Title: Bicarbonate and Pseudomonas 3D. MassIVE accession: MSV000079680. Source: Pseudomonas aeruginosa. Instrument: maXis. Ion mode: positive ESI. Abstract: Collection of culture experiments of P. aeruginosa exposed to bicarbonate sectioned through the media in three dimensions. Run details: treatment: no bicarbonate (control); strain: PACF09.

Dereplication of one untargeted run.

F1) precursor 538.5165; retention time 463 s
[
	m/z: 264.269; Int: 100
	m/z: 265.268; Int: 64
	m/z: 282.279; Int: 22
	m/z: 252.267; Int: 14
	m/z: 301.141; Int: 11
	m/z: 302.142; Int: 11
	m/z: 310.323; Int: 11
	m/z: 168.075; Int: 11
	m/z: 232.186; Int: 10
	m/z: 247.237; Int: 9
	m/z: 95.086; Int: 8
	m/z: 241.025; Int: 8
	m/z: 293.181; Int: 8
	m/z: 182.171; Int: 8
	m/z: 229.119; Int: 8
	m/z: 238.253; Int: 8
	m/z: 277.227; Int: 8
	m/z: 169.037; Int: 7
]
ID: Head-group and chain ions give ceramide: Cer 18:1;O2/16:0, C34H67NO3, [M+H]+.
Peak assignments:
95.086 = C7H11+
238.253 = C16H32N+
252.267 = C17H34N+
264.269 = C18H34N+
282.279 = C18H36NO+

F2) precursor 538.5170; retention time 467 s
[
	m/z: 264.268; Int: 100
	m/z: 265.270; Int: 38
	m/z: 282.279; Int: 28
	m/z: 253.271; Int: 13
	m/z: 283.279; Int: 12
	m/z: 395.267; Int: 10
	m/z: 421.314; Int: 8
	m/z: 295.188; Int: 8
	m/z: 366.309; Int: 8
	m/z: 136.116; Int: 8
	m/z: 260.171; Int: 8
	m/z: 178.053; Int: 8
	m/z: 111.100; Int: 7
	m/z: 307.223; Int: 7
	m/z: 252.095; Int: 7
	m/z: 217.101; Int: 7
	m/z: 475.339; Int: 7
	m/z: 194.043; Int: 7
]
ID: Level 3: Cer 18:1;O2/16:0 | C34H67NO3 | [M+H]+.
Peak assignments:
264.268 = C18H34N+
282.279 = C18H36NO+

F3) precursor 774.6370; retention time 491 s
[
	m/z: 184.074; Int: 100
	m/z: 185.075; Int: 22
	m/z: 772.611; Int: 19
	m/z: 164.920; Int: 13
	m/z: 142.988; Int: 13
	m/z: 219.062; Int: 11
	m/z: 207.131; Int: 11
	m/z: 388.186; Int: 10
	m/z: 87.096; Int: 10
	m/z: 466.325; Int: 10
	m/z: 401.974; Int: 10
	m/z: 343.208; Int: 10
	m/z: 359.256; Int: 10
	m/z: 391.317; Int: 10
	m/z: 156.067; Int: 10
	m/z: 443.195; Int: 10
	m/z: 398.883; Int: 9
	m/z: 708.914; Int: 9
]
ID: Lipid: PC O-36:1 (C44H88NO7P, [M+H]+).
Peak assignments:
142.988 = C5H4O3P+
184.074 = C5H15NO4P+
219.062 = C5H16O7P+
359.256 = C23H35O3+
391.317 = C25H43O3+
466.325 = C23H49NO6P+

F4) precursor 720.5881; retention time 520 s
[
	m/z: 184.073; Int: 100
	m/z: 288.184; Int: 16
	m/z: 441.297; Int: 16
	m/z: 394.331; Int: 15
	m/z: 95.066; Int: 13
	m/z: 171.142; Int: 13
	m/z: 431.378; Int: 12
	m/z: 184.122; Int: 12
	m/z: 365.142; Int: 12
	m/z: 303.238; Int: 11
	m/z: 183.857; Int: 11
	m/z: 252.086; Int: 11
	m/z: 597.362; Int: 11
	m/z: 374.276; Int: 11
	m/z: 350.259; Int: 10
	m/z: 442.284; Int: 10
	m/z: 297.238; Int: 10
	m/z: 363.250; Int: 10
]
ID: Lipid: PC O-32:0 (C40H82NO7P, [M+H]+).
Peak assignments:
184.073 = C5H15NO4P+
363.250 = C22H35O4+
394.331 = C24H44NO3+
441.297 = C21H46O7P+

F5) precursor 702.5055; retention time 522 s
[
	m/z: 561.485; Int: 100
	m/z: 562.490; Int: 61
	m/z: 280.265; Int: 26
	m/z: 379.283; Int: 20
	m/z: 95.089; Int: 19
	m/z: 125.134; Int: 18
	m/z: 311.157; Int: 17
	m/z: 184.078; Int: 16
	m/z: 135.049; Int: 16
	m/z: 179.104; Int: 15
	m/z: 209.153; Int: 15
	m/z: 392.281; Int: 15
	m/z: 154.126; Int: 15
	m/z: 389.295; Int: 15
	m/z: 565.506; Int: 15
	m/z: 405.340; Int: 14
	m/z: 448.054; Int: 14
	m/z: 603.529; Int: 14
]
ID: Composition C38H73NO8P+; not identified further. Estimated probability 0.98.
Peak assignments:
209.153 = C13H21O2+
280.265 = C18H34NO+
379.283 = C23H39O4+
389.295 = C24H39NO3+•
392.281 = C23H38NO4+
561.485 = C36H65O4+

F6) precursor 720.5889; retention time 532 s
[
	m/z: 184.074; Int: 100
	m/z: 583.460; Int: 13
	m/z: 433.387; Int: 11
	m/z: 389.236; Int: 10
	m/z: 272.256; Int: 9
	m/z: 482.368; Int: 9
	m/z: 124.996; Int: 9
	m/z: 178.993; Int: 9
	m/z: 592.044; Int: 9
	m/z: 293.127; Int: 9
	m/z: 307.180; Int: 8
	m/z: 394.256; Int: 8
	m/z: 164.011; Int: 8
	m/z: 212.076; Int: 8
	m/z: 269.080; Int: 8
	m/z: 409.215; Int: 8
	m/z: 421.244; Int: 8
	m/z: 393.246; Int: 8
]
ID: ether phosphatidylcholine; PC O-32:0; C40H82NO7P; [M+H]+. Only the total of carbons and double bonds is known.
Peak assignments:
164.011 = C4H7NO4P+
184.074 = C5H15NO4P+

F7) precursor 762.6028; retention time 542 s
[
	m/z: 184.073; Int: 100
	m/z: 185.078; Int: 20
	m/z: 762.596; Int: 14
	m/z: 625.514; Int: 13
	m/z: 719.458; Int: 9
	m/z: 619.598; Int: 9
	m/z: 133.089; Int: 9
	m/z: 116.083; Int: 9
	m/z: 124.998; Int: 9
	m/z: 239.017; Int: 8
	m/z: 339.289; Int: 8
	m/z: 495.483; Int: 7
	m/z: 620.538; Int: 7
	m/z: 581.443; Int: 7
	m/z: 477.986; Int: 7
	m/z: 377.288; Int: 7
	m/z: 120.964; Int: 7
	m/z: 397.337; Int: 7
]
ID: phosphatidylcholine; PC 34:0; C42H84NO8P; [M+H]+.
Peak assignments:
184.073 = C5H15NO4P+
339.289 = C21H39O3+
620.538 = C35H75NO5P+
762.596 = C42H85NO8P+ precursor

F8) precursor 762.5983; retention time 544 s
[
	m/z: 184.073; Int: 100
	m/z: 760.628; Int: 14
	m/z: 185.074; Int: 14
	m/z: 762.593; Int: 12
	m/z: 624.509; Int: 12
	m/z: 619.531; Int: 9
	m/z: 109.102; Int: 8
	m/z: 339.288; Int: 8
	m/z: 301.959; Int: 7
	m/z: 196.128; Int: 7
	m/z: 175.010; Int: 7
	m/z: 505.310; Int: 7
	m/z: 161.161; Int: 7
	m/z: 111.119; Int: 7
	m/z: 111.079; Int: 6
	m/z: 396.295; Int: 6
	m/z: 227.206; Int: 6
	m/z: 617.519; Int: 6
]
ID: Fragments are those of a phosphatidylcholine. Mass fits PC 34:0, C42H84NO8P, as [M+H]+.
Peak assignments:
109.102 = C8H13+
111.079 = C7H11O+
184.073 = C5H15NO4P+
339.288 = C21H39O3+
619.531 = C39H71O5+
762.593 = C42H85NO8P+ precursor

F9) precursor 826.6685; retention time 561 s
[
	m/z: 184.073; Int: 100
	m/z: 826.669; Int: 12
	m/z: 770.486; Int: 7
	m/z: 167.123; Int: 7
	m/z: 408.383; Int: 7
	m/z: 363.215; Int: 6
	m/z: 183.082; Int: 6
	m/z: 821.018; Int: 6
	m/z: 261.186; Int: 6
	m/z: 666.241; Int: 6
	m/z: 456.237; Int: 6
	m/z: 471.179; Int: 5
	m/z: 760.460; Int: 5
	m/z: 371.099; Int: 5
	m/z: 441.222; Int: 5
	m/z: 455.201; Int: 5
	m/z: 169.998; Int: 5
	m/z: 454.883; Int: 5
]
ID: [M+H]+ of PC O-40:3, C48H92NO7P (rule-based lipid annotation).
Peak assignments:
184.073 = C5H15NO4P+
261.186 = C17H25O2+
408.383 = C26H50NO2+
826.669 = C48H93NO7P+ precursor

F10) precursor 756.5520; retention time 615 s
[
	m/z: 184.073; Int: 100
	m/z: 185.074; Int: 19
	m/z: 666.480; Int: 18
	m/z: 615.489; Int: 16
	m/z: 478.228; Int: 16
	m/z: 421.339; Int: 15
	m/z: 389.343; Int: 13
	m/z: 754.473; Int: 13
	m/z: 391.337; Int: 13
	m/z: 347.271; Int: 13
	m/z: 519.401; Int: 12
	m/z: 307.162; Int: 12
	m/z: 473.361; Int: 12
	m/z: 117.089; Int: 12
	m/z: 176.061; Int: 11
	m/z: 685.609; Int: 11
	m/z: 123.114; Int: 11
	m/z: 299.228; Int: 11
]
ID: Level 3: PC 34:3 | C42H78NO8P | [M+H]+.
Peak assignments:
184.073 = C5H15NO4P+
389.343 = C26H45O2+
391.337 = C29H43+
473.361 = C30H49O4+
519.401 = C32H55O5+
615.489 = C39H68O3P+
666.480 = C38H69NO6P+

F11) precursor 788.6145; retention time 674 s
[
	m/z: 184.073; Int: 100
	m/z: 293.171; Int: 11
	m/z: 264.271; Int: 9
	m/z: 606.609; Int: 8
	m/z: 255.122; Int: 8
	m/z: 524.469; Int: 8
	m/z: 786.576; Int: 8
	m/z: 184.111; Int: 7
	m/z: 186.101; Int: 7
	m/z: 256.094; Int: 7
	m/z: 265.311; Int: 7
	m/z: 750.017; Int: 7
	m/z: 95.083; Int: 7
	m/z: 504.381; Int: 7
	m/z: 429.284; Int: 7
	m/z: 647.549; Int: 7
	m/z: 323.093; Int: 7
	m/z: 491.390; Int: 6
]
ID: Lipid: PC 36:1 (C44H86NO8P, [M+H]+).
Peak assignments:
184.073 = C5H15NO4P+
255.122 = C13H19O5+
256.094 = C8H19NO6P+
504.381 = C27H55NO5P+
524.469 = C32H62NO4+

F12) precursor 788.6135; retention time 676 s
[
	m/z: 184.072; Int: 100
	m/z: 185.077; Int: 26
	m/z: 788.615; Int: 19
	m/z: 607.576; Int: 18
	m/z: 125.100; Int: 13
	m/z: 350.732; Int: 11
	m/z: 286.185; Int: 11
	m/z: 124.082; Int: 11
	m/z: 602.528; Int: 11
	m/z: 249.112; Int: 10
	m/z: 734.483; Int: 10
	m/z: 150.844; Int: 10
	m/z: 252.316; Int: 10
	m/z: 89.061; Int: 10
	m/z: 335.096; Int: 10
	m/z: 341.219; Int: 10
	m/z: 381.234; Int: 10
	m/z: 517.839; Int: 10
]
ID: [M+H]+ of PC 36:1, C44H86NO8P (rule-based lipid annotation).
Peak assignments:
184.072 = C5H15NO4P+
249.112 = C14H17O4+
602.528 = C35H73NO4P+
607.576 = C43H75O+
788.615 = C44H87NO8P+ precursor

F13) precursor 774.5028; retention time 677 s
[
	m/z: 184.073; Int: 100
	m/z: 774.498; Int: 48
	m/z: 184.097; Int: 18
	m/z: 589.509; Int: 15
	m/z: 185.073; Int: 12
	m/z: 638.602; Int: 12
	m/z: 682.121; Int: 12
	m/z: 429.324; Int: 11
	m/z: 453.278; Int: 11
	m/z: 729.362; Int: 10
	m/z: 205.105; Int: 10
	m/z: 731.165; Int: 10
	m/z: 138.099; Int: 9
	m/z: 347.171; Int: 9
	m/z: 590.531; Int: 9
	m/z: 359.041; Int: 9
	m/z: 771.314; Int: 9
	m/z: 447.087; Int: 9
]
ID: Level 3: PC 36:8 | C44H72NO8P | [M+H]+. Only the total of carbons and double bonds is known.
Peak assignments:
184.073 = C5H15NO4P+
184.097 = C9H14NO3+
205.105 = C9H17O5+
453.278 = C25H42O5P+
590.531 = C41H68NO+
774.498 = C44H73NO8P+ precursor

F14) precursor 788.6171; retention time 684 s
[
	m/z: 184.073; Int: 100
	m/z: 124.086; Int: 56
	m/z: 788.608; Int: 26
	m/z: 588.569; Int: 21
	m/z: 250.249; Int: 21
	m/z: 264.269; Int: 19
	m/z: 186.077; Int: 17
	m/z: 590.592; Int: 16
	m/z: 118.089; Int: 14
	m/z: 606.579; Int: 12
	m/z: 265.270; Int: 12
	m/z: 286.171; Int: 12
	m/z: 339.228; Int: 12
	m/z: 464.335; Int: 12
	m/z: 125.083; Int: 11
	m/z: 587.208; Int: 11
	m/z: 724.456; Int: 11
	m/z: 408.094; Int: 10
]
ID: Level 3: PC 36:1 | C44H86NO8P | [M+H]+.
Peak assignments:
184.073 = C5H15NO4P+
264.269 = C18H34N+
339.228 = C16H36O5P+
588.569 = C39H74NO2+
606.579 = C39H76NO3+
788.608 = C44H87NO8P+ precursor

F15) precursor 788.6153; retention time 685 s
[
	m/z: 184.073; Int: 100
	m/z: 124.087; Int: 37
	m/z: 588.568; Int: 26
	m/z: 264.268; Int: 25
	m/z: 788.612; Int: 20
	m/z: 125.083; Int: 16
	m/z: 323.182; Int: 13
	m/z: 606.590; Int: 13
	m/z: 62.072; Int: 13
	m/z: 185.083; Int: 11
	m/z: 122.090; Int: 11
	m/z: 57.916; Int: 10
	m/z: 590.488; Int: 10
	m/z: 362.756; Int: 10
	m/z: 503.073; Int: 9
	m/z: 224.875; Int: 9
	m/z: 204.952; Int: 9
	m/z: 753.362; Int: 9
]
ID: Fragments are those of a phosphatidylcholine. Mass fits PC 36:1, C44H86NO8P, as [M+H]+.
Peak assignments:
184.073 = C5H15NO4P+
185.083 = C12H11NO+•
264.268 = C18H34N+
588.568 = C39H74NO2+
590.488 = C33H69NO5P+
788.612 = C44H87NO8P+ precursor

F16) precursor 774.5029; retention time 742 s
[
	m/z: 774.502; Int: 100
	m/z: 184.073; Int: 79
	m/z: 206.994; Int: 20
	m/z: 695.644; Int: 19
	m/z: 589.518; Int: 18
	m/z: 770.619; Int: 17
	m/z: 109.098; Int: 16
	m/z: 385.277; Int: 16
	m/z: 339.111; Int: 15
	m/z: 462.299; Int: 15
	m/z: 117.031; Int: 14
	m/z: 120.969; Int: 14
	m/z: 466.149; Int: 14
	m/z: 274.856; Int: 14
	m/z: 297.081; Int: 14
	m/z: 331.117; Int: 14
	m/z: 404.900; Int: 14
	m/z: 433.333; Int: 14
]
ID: PC 36:8, C44H72NO8P, [M+H]+; phosphatidylcholine by its class-specific fragments. Only the total of carbons and double bonds is known.
Peak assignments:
120.969 = C2H2O4P+
184.073 = C5H15NO4P+
339.111 = C19H17NO5+•
385.277 = C28H35N+•
589.518 = C38H69O4+
774.502 = C44H73NO8P+ precursor

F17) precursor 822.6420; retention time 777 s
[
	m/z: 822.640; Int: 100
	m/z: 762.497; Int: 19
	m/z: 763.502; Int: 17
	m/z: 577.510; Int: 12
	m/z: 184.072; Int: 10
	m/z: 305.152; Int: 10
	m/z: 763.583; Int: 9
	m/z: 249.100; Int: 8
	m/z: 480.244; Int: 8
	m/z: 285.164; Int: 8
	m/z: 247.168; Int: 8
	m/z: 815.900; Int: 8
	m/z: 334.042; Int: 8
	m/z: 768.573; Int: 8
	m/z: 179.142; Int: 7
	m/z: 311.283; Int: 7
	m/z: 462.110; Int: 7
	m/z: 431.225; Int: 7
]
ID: Level 3: PC O-40:5 | C48H88NO7P | [M+H]+.
Peak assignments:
179.142 = C12H19O+
184.072 = C5H15NO4P+
247.168 = C16H23O2+
249.100 = C13H15NO4+•
285.164 = C22H21+
763.583 = C45H82NO6P+•
822.640 = C48H89NO7P+ precursor
